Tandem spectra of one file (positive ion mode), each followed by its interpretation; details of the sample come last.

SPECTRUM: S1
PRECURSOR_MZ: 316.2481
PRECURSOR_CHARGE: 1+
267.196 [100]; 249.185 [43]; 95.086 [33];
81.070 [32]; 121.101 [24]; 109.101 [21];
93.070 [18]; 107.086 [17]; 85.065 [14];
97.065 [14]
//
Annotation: Ion formula C17H34NO4+; adduct and structure open. (p = 1.00). Retention time: 10.1 min.
Peak assignments: 81.070 C6H9+; 85.065 C5H9O+; 93.070 C7H9+; 95.086 C7H11+; 97.065 C6H9O+; 107.086 C8H11+; 109.101 C8H13+; 121.101 C9H13+; 249.185 C16H25O2+ loss of CH9NO2; 267.196 C16H27O3+ loss of CH7NO

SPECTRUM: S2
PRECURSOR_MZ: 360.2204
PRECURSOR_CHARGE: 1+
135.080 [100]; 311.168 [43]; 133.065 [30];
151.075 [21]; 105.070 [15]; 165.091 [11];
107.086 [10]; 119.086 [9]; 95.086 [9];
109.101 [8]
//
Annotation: Tentative composition C18H34NO4S+. (p = 0.56). Retention time: 10.3 min.
Peak assignments: 95.086 C7H11+; 105.070 C8H9+; 107.086 C8H11+; 109.101 C8H13+; 119.086 C9H11+; 133.065 C9H9O+; 135.080 C9H11O+; 151.075 C9H11O2+; 165.091 C10H13O2+; 311.168 C17H27O3S+ loss of CH7NO

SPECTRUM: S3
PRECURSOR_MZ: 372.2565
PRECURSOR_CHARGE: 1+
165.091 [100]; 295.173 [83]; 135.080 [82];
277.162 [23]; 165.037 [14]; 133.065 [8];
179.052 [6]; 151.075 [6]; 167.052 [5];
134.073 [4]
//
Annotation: Tentative composition C20H38NO3S+. (p = 0.55). Retention time: 10.3 min.
Peak assignments: 133.065 C9H9O+; 135.080 C9H11O+; 151.075 C9H11O2+; 165.037 C9H9OS+; 165.091 C10H13O2+; 167.052 C9H11OS+; 179.052 C10H11OS+; 277.162 C17H25OS+ loss of C3H13NO2; 295.173 C17H27O2S+ loss of C3H11NO

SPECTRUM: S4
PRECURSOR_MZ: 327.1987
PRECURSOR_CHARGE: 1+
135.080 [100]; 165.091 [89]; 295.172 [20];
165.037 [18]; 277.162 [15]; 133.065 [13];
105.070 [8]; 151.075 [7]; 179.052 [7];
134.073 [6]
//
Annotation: Ion formula C18H31O3S+; adduct and structure open. (p = 0.92). Retention time: 10.3 min.
Peak assignments: 105.070 C8H9+; 133.065 C9H9O+; 135.080 C9H11O+; 151.075 C9H11O2+; 165.037 C9H9OS+; 165.091 C10H13O2+; 179.052 C10H11OS+; 277.162 C17H25OS+ loss of CH6O2; 295.172 C17H27O2S+ loss of CH4O

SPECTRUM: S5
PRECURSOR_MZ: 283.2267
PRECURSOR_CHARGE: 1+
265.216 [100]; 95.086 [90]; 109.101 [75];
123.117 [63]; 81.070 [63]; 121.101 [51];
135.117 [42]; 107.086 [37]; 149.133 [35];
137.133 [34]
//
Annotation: Ion formula C17H31O3+; adduct and structure open. (p = 0.99). Retention time: 10.4 min.
Peak assignments: 81.070 C6H9+; 95.086 C7H11+; 107.086 C8H11+; 109.101 C8H13+; 121.101 C9H13+; 123.117 C9H15+; 135.117 C10H15+; 137.133 C10H17+; 149.133 C11H17+; 265.216 C17H29O2+ loss of H2O

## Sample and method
Source given for the study: environmental samples
MS platform: Q Exactive
Study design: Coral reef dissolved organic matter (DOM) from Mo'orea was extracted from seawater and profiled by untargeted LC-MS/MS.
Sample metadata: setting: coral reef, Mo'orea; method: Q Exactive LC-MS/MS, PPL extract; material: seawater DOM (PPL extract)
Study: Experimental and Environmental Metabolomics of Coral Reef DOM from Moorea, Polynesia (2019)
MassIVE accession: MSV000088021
